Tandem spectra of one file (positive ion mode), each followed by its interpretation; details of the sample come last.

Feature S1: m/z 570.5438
(115.075, 100) (C6H11O2+)
(129.091, 69) (C7H13O2+)
(143.106, 13) (C8H15O2+)
(425.434, 11) (C28H57O2+)
(439.449, 9) (C29H59O2+)
(465.467, 5) (C31H61O2+)
(479.482, 42) (C32H63O2+ (loss of C3H9NO2))
(493.497, 53) (C33H65O2+ (loss of C2H7NO2))
Annotation: Ion C35H72NO4+, likely [M+NH4]+ of C35H68O4; structure open. Retention time: 3989 s.

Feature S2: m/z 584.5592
(95.085, 6) (C7H11+)
(109.101, 5) (C8H13+)
(159.138, 4) (C9H19O2+)
(199.169, 15) (C12H23O2+)
(213.184, 22) (C13H25O2+)
(227.200, 17) (C14H27O2+)
(255.232, 5) (C16H31O2+)
(283.263, 100) (C18H35O2+)
(311.294, 95) (C20H39O2+)
(395.388, 11) (C26H51O2+)
(409.404, 11) (C27H53O2+)
(423.418, 10) (C28H55O2+)
(502.417, 9)
(568.465, 9)
Annotation: Ion C36H74NO4+, likely [M+NH4]+ of C36H70O4; structure open. Retention time: 3993 s.

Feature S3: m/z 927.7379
(91.054, 28) (C7H7+)
(93.070, 26) (C7H9+)
(95.085, 80) (C7H11+)
(97.101, 26) (C7H13+)
(105.070, 20) (C8H9+)
(107.085, 17) (C8H11+)
(109.101, 47) (C8H13+)
(117.070, 17) (C9H9+)
(119.085, 19) (C9H11+)
(121.101, 31) (C9H13+)
(123.117, 16) (C9H15+)
(131.085, 18) (C10H11+)
(135.117, 26) (C10H15+)
(265.252, 18) (C18H33O+)
(351.229, 32) (C22H32NaO2+)
(577.519, 72)
(599.500, 29) (C37H68NaO4+)
(623.502, 32)
(645.485, 49)
(649.517, 22)
(671.499, 43) (C43H68NaO4+)
(927.736, 100) (precursor)
Annotation: Ion formula probably C59H100NaO6+. Retention time: 4220 s.

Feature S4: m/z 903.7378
(91.054, 15) (C7H7+)
(93.070, 15) (C7H9+)
(95.085, 59) (C7H11+)
(97.101, 18) (C7H13+)
(105.070, 9) (C8H9+)
(107.085, 12) (C8H11+)
(109.101, 37) (C8H13+)
(119.085, 15) (C9H11+)
(121.101, 23) (C9H13+)
(123.117, 16) (C9H15+)
(133.101, 16) (C10H13+)
(135.117, 19) (C10H15+)
(203.179, 12) (C15H23+)
(265.252, 12) (C18H33O+)
(313.273, 27) (C19H37O3+)
(339.288, 19) (C21H39O3+)
(577.518, 55)
(599.501, 33)
(621.483, 35) (C39H66NaO4+)
(625.518, 12)
(647.501, 35) (C41H68NaO4+)
(903.739, 100) (precursor)
Annotation: Ion C57H100NaO6+, likely [M+Na]+ of C57H100O6; structure open. Likely class: Glycerolipids. Retention time: 4244 s.

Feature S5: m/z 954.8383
(91.054, 37) (C7H7+)
(93.070, 26) (C7H9+)
(95.085, 89) (C7H11+)
(97.101, 36) (C7H13+)
(105.070, 37) (C8H9+)
(107.085, 26) (C8H11+)
(109.101, 62) (C8H13+)
(119.085, 37) (C9H11+)
(121.101, 38) (C9H13+)
(123.117, 37) (C9H15+)
(131.085, 31) (C10H11+)
(133.101, 33) (C10H13+)
(135.117, 35) (C10H15+)
(145.101, 24) (C11H13+)
(203.179, 31) (C15H23+)
(297.257, 22) (C22H33+)
(315.268, 38) (C22H35O+)
(605.549, 100) (C39H73O4+)
(608.568, 44)
(609.571, 44)
(653.547, 79) (C43H73O4+)
(655.566, 66) (C43H75O4+)
Annotation: The ion is C61H112NO6+. Likely class: Glycerolipids. Retention time: 4314 s.

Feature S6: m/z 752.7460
(95.085, 15) (C7H11+)
(109.101, 13) (C8H13+)
(285.278, 18) (C18H37O2+)
(311.294, 33) (C20H39O2+)
(313.310, 22) (C20H41O2+)
(325.309, 15) (C21H41O2+)
(339.325, 82) (C22H43O2+)
(341.340, 14) (C22H45O2+)
(353.341, 28) (C23H45O2+)
(361.273, 28)
(367.356, 100) (C24H47O2+)
(369.373, 21) (C24H49O2+)
(381.372, 21) (C25H49O2+)
(389.305, 28)
(395.388, 57) (C26H51O2+)
(397.404, 13) (C26H53O2+)
(409.403, 19) (C27H53O2+)
(423.419, 99) (C28H55O2+)
(437.435, 24) (C29H57O2+)
(451.450, 73) (C30H59O2+)
(465.465, 12) (C31H61O2+)
(479.481, 26) (C32H63O2+)
Annotation: Ion C48H98NO4+, likely [M+NH4]+ of C48H94O4; structure open. Retention time: 4361 s.

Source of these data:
Source: Mus musculus
Mass spectrometer: LTQ Orbitrap Velos
Preparation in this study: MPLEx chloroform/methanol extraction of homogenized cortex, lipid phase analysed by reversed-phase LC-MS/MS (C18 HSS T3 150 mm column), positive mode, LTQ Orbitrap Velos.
Sample metadata: strain: C57BL/6J; material: brain cortex; time: 1 days; extract: MPLEx chloroform/methanol, lipid phase; treatment: West Nile virus E218A mutant; method: LC-MS/MS lipidomics, positive mode, C18 150 mm
Project: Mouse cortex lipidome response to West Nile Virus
Keywords: omics, lipidomics, WNV
